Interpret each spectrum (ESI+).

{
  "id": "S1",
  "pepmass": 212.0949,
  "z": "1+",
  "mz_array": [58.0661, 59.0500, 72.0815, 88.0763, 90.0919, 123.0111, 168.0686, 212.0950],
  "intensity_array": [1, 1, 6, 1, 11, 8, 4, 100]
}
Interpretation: The ion is C7H18NO4S+. Likely class: Organic sulfonic acids and derivatives. Retention 976 s. Energy setting: 35.
Annotated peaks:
m/z 212.0950 precursor
m/z 168.0686 C5H14NO3S+ (loss of C2H4O)
m/z 123.0111 C3H7O3S+ (loss of C4H11NO)
m/z 90.0919 C4H12NO+
m/z 88.0763 C4H10NO+
m/z 72.0815 C4H10N+
m/z 59.0500 C3H7O+
m/z 58.0661 C3H8N+

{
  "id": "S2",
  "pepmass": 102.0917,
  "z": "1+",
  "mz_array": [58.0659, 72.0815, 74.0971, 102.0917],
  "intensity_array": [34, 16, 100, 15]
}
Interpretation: The ion is C5H12NO+. Retention 978 s. Energy setting: 35.
Annotated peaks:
m/z 102.0917 precursor
m/z 74.0971 C4H12N+ (loss of CO)
m/z 72.0815 C4H10N+ (loss of CH2O)
m/z 58.0659 C3H8N+ (loss of C2H4O)

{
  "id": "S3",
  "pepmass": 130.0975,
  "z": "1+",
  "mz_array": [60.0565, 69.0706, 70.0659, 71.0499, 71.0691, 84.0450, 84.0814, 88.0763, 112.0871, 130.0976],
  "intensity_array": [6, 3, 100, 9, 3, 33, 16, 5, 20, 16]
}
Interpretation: The ion is C5H12N3O+. May be an in-source fragment. Retention 980 s. Energy setting: 35.
Annotated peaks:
m/z 130.0976 precursor
m/z 112.0871 C5H10N3+ (loss of H2O)
m/z 88.0763 C4H10NO+ (loss of CH2N2)
m/z 84.0450 C4H6NO+ (loss of CH6N2)
m/z 71.0499 C4H7O+ (loss of CH5N3)
m/z 70.0659 C4H8N+ (loss of CH4N2O)

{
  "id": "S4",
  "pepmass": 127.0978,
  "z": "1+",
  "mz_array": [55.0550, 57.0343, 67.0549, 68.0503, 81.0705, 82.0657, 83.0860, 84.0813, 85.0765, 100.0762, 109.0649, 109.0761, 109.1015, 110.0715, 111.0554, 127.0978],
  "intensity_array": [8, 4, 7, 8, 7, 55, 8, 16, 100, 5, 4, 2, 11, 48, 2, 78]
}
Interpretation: The ion is C5H11N4+. Retention 980 s. Energy setting: 35.
Annotated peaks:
m/z 127.0978 precursor
m/z 110.0715 C5H8N3+ (loss of NH3)
m/z 85.0765 C4H9N2+ (loss of CH2N2)
m/z 68.0503 C4H6N+ (loss of CH5N3)
Ranked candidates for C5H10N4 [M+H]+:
2-(3-cyanopropyl)guanidine, N#CCCCN=C(N)N, p=17%
5-methyl-3,4-dihydropyrazole-2-carboximidamide, CC1=NN(C(=N)N)CC1, p=8%
5-methyl-4,5-dihydropyrimidine-2,6-diamine, CC1CN=C(N)N=C1N, p=3%
something else, p=72%

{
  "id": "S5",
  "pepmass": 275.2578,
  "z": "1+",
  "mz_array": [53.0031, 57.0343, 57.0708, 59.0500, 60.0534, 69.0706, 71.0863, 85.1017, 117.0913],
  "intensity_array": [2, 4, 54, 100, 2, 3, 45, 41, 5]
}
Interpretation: Ion C16H35O3+, likely [M+H]+ of C16H34O3; structure open. Retention 981 s. Energy setting: 35.
Annotated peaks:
m/z 117.0913 C6H13O2+
m/z 85.1017 C6H13+
m/z 71.0863 C5H11+
m/z 59.0500 C3H7O+
m/z 57.0708 C4H9+
Ranked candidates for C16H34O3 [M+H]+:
1-(1-decoxypropan-2-yloxy)propan-2-ol, CCCCCCCCCCOCC(C)OCC(C)O, p=11%
CC(C)CCCC(C)CCOCC(C)OCC(C)O (in silico), p=8%
something else, p=81%

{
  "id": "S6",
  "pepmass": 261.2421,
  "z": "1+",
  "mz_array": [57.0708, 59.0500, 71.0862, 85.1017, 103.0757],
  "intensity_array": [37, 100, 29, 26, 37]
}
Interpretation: Ion C15H33O3+, likely [M+H]+ of C15H32O3; structure open. Likely class: Organooxygen compounds. Retention 983 s. Energy setting: 35.
Annotated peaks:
m/z 103.0757 C5H11O2+
m/z 85.1017 C6H13+
m/z 71.0862 C5H11+
m/z 59.0500 C3H7O+
m/z 57.0708 C4H9+
Ranked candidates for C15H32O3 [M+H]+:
1-[2-(2-methoxyethoxy)ethoxy]decane, CCCCCCCCCCOCCOCCOC, p=41%
something else, p=59%

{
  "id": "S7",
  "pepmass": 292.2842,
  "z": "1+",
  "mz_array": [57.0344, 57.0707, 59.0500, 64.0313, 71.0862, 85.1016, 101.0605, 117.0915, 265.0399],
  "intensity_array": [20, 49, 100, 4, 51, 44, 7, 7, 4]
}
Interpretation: Ion C16H38NO3+, likely [M+NH4]+ of C16H34O3; structure open. Retention 986 s. Energy setting: 35.
Annotated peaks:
m/z 117.0915 C6H13O2+
m/z 101.0605 C5H9O2+
m/z 85.1016 C6H13+
m/z 71.0862 C5H11+
m/z 59.0500 C3H7O+
m/z 57.0707 C4H9+
m/z 57.0344 C3H5O+

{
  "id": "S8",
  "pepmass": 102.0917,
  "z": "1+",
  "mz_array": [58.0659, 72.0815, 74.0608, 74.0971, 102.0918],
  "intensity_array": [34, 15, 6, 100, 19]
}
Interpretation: The ion is C5H12NO+. Retention 988 s. Energy setting: 35.
Annotated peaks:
m/z 102.0918 precursor
m/z 74.0971 C4H12N+ (loss of CO)
m/z 74.0608 C3H8NO+ (loss of C2H4)
m/z 72.0815 C4H10N+ (loss of CH2O)
m/z 58.0659 C3H8N+ (loss of C2H4O)

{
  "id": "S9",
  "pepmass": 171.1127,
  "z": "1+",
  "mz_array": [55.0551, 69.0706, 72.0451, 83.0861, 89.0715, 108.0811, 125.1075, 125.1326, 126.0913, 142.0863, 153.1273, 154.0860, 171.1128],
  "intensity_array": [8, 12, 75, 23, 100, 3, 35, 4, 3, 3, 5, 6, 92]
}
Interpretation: The ion is C8H15N2O2+. Retention 990 s. Energy setting: 35.
Annotated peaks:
m/z 171.1128 precursor
m/z 154.0860 C8H12NO2+ (loss of NH3)
m/z 125.1075 C7H13N2+ (loss of CH2O2)
m/z 89.0715 C3H9N2O+ (loss of C5H6O)
m/z 83.0861 C6H11+ (loss of C2H4N2O2)
m/z 72.0451 C3H6NO+ (loss of C5H9NO)
m/z 69.0706 C5H9+
m/z 55.0551 C4H7+

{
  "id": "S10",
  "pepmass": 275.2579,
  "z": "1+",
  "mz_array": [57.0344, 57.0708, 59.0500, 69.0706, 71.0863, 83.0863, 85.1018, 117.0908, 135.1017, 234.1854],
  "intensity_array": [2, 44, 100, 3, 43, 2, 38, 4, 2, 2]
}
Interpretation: Ion C16H35O3+, likely [M+H]+ of C16H34O3; structure open. Retention 990 s. Energy setting: 35.
Annotated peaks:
m/z 85.1018 C6H13+
m/z 71.0863 C5H11+
m/z 59.0500 C3H7O+
m/z 57.0708 C4H9+
Ranked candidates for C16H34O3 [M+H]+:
1-(1-decoxypropan-2-yloxy)propan-2-ol, CCCCCCCCCCOCC(C)OCC(C)O, p=11%
CC(C)CCCC(C)CCOCC(C)OCC(C)O (in silico), p=8%
something else, p=81%

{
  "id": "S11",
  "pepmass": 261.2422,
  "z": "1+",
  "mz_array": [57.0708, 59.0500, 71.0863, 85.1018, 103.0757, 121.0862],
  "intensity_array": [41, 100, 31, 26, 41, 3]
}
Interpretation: Ion C15H33O3+, likely [M+H]+ of C15H32O3; structure open. Likely class: Organooxygen compounds. Retention 993 s. Energy setting: 35.
Annotated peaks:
m/z 103.0757 C5H11O2+
m/z 85.1018 C6H13+
m/z 71.0863 C5H11+
m/z 59.0500 C3H7O+
m/z 57.0708 C4H9+
Ranked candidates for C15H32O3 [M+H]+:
1-[2-(2-methoxyethoxy)ethoxy]decane, CCCCCCCCCCOCCOCCOC, p=41%
something else, p=59%

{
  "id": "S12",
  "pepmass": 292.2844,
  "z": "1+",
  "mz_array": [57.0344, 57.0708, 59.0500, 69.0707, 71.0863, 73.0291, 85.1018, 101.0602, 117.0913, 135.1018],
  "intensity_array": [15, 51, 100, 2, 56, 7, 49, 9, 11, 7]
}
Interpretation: Ion C16H38NO3+, likely [M+NH4]+ of C16H34O3; structure open. Retention 995 s. Energy setting: 35.
Annotated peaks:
m/z 135.1018 C6H15O3+
m/z 117.0913 C6H13O2+
m/z 101.0602 C5H9O2+
m/z 85.1018 C6H13+
m/z 73.0291 C3H5O2+
m/z 71.0863 C5H11+
m/z 59.0500 C3H7O+
m/z 57.0708 C4H9+
m/z 57.0344 C3H5O+

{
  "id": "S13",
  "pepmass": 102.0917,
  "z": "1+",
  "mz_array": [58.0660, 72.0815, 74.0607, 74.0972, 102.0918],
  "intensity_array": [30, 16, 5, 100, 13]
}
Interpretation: The ion is C5H12NO+. Retention 998 s. Energy setting: 35.
Annotated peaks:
m/z 102.0918 precursor
m/z 74.0972 C4H12N+ (loss of CO)
m/z 74.0607 C3H8NO+ (loss of C2H4)
m/z 72.0815 C4H10N+ (loss of CH2O)
m/z 58.0660 C3H8N+ (loss of C2H4O)

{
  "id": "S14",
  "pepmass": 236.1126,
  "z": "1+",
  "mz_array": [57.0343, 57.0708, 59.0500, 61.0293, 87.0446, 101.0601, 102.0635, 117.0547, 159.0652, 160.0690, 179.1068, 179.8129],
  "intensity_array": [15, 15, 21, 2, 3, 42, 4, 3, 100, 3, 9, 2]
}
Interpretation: Ion C9H18NO6+, likely [M+NH4]+ of C9H14O6; structure open. Retention 999 s. Energy setting: 35.
Annotated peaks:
m/z 159.0652 C7H11O4+ (loss of C2H7NO2)
m/z 101.0601 C5H9O2+
m/z 59.0500 C3H7O+
m/z 57.0708 C4H9+
m/z 57.0343 C3H5O+
Ranked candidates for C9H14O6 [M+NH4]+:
1,1-diacetyloxypropan-2-yl acetate, CC(=O)OC(C)C(OC(C)=O)OC(C)=O, p=12%
triacetin, CC(=O)OCC(COC(C)=O)OC(C)=O, p=12%
2-[1,3-bis(oxiran-2-yloxy)propan-2-yloxy]oxirane, C(OC1CO1)C(COC1CO1)OC1CO1, p=4%
(3-acetyloxy-5-methyl-1,4-dioxan-2-yl) acetate, CC(=O)OC1OCC(C)OC1OC(C)=O, p=3%
something else, p=69%

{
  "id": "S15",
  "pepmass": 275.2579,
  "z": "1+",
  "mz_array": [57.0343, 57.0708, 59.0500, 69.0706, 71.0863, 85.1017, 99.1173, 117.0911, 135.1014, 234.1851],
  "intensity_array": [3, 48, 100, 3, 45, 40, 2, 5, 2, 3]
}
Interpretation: Ion C16H35O3+, likely [M+H]+ of C16H34O3; structure open. Retention 1000 s. Energy setting: 35.
Annotated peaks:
m/z 117.0911 C6H13O2+
m/z 85.1017 C6H13+
m/z 71.0863 C5H11+
m/z 59.0500 C3H7O+
m/z 57.0708 C4H9+
Ranked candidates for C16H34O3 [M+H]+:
1-(1-decoxypropan-2-yloxy)propan-2-ol, CCCCCCCCCCOCC(C)OCC(C)O, p=11%
CC(C)CCCC(C)CCOCC(C)OCC(C)O (in silico), p=8%
something else, p=81%

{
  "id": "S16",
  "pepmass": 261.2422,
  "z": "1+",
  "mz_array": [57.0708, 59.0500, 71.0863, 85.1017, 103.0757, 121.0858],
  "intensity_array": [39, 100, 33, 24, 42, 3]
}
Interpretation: Ion C15H33O3+, likely [M+H]+ of C15H32O3; structure open. Likely class: Organooxygen compounds. Retention 1002 s. Energy setting: 35.
Annotated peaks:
m/z 103.0757 C5H11O2+
m/z 85.1017 C6H13+
m/z 71.0863 C5H11+
m/z 59.0500 C3H7O+
m/z 57.0708 C4H9+
Ranked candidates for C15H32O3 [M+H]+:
1-[2-(2-methoxyethoxy)ethoxy]decane, CCCCCCCCCCOCCOCCOC, p=41%
something else, p=59%

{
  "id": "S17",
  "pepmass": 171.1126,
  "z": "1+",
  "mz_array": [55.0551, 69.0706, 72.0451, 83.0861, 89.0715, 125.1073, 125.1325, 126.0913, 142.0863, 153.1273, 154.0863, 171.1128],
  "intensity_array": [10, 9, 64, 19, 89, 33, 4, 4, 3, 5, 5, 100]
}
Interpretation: The ion is C8H15N2O2+. Retention 1003 s. Energy setting: 35.
Annotated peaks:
m/z 171.1128 precursor
m/z 154.0863 C8H12NO2+ (loss of NH3)
m/z 126.0913 C7H12NO+ (loss of CH3NO)
m/z 125.1073 C7H13N2+ (loss of CH2O2)
m/z 89.0715 C3H9N2O+ (loss of C5H6O)
m/z 83.0861 C6H11+ (loss of C2H4N2O2)
m/z 72.0451 C3H6NO+ (loss of C5H9NO)
m/z 69.0706 C5H9+
m/z 55.0551 C4H7+

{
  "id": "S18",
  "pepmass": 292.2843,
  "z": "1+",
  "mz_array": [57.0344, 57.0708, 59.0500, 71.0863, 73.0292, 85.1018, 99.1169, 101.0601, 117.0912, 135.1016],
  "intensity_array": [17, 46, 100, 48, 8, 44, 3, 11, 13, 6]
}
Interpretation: Ion C16H38NO3+, likely [M+NH4]+ of C16H34O3; structure open. Retention 1005 s. Energy setting: 35.
Annotated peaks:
m/z 135.1016 C6H15O3+
m/z 117.0912 C6H13O2+
m/z 101.0601 C5H9O2+
m/z 85.1018 C6H13+
m/z 73.0292 C3H5O2+
m/z 71.0863 C5H11+
m/z 59.0500 C3H7O+
m/z 57.0708 C4H9+
m/z 57.0344 C3H5O+

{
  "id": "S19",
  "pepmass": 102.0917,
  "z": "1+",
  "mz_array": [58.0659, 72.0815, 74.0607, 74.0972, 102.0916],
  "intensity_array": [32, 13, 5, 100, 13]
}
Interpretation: The ion is C5H12NO+. Retention 1007 s. Energy setting: 35.
Annotated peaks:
m/z 102.0916 precursor
m/z 74.0972 C4H12N+ (loss of CO)
m/z 74.0607 C3H8NO+ (loss of C2H4)
m/z 72.0815 C4H10N+ (loss of CH2O)
m/z 58.0659 C3H8N+ (loss of C2H4O)

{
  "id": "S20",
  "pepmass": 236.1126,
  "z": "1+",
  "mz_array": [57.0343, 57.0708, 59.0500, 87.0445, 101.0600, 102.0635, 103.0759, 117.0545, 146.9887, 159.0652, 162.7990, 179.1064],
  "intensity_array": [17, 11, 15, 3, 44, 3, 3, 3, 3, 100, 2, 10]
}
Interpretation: Ion C9H18NO6+, likely [M+NH4]+ of C9H14O6; structure open. Retention 1009 s. Energy setting: 35.
Annotated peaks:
m/z 159.0652 C7H11O4+ (loss of C2H7NO2)
m/z 101.0600 C5H9O2+
m/z 59.0500 C3H7O+
m/z 57.0708 C4H9+
m/z 57.0343 C3H5O+
Ranked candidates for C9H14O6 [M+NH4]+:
1,1-diacetyloxypropan-2-yl acetate, CC(=O)OC(C)C(OC(C)=O)OC(C)=O, p=12%
triacetin, CC(=O)OCC(COC(C)=O)OC(C)=O, p=12%
2-[1,3-bis(oxiran-2-yloxy)propan-2-yloxy]oxirane, C(OC1CO1)C(COC1CO1)OC1CO1, p=4%
(3-acetyloxy-5-methyl-1,4-dioxan-2-yl) acetate, CC(=O)OC1OCC(C)OC1OC(C)=O, p=3%
something else, p=69%

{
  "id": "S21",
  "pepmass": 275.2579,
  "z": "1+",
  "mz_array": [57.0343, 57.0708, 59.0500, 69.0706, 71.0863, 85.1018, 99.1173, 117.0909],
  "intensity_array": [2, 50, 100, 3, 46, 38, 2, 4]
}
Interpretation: Ion C16H35O3+, likely [M+H]+ of C16H34O3; structure open. Retention 1009 s. Energy setting: 35.
Annotated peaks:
m/z 117.0909 C6H13O2+
m/z 85.1018 C6H13+
m/z 71.0863 C5H11+
m/z 59.0500 C3H7O+
m/z 57.0708 C4H9+
Ranked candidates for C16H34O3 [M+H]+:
1-(1-decoxypropan-2-yloxy)propan-2-ol, CCCCCCCCCCOCC(C)OCC(C)O, p=11%
CC(C)CCCC(C)CCOCC(C)OCC(C)O (in silico), p=8%
something else, p=81%

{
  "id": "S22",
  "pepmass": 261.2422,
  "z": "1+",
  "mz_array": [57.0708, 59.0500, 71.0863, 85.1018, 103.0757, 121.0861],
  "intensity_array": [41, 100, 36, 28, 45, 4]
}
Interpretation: Ion C15H33O3+, likely [M+H]+ of C15H32O3; structure open. Likely class: Organooxygen compounds. Retention 1012 s. Energy setting: 35.
Annotated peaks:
m/z 121.0861 C5H13O3+
m/z 103.0757 C5H11O2+
m/z 85.1018 C6H13+
m/z 71.0863 C5H11+
m/z 59.0500 C3H7O+
m/z 57.0708 C4H9+
Ranked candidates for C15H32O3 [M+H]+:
1-[2-(2-methoxyethoxy)ethoxy]decane, CCCCCCCCCCOCCOCCOC, p=41%
something else, p=59%

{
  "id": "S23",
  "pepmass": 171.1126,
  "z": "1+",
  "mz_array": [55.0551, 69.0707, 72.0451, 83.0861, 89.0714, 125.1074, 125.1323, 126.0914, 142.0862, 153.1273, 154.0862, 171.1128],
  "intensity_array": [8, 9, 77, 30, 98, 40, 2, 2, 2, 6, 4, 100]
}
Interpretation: The ion is C8H15N2O2+. Retention 1012 s. Energy setting: 35.
Annotated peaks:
m/z 171.1128 precursor
m/z 154.0862 C8H12NO2+ (loss of NH3)
m/z 125.1074 C7H13N2+ (loss of CH2O2)
m/z 89.0714 C3H9N2O+ (loss of C5H6O)
m/z 83.0861 C6H11+ (loss of C2H4N2O2)
m/z 72.0451 C3H6NO+ (loss of C5H9NO)
m/z 69.0707 C5H9+
m/z 55.0551 C4H7+

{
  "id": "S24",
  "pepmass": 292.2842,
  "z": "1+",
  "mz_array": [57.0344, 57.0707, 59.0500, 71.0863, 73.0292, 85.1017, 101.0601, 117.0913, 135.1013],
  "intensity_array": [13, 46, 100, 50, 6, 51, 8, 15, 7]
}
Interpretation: Ion C16H38NO3+, likely [M+NH4]+ of C16H34O3; structure open. Retention 1014 s. Energy setting: 35.
Annotated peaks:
m/z 135.1013 C6H15O3+
m/z 117.0913 C6H13O2+
m/z 101.0601 C5H9O2+
m/z 85.1017 C6H13+
m/z 73.0292 C3H5O2+
m/z 71.0863 C5H11+
m/z 59.0500 C3H7O+
m/z 57.0707 C4H9+
m/z 57.0344 C3H5O+

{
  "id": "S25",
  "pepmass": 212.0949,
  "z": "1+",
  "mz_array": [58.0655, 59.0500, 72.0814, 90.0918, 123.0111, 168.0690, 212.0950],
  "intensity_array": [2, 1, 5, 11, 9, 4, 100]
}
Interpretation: The ion is C7H18NO4S+. Likely class: Organic sulfonic acids and derivatives. Retention 1015 s. Energy setting: 35.
Annotated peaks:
m/z 212.0950 precursor
m/z 168.0690 C5H14NO3S+ (loss of C2H4O)
m/z 123.0111 C3H7O3S+ (loss of C4H11NO)
m/z 90.0918 C4H12NO+
m/z 72.0814 C4H10N+
m/z 59.0500 C3H7O+
m/z 58.0655 C3H8N+

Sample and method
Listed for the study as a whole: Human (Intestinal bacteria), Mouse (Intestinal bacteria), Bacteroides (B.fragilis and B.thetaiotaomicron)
MS platform: Thermo Q-Exactive HF
Preparation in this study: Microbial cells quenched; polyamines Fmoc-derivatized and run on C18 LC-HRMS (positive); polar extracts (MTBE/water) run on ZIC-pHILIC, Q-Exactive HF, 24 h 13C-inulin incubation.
Sample: material: microbial cells; treatment: 13C-labelled inulin tracer; time: 24 h; method: HILIC-HRMS
Data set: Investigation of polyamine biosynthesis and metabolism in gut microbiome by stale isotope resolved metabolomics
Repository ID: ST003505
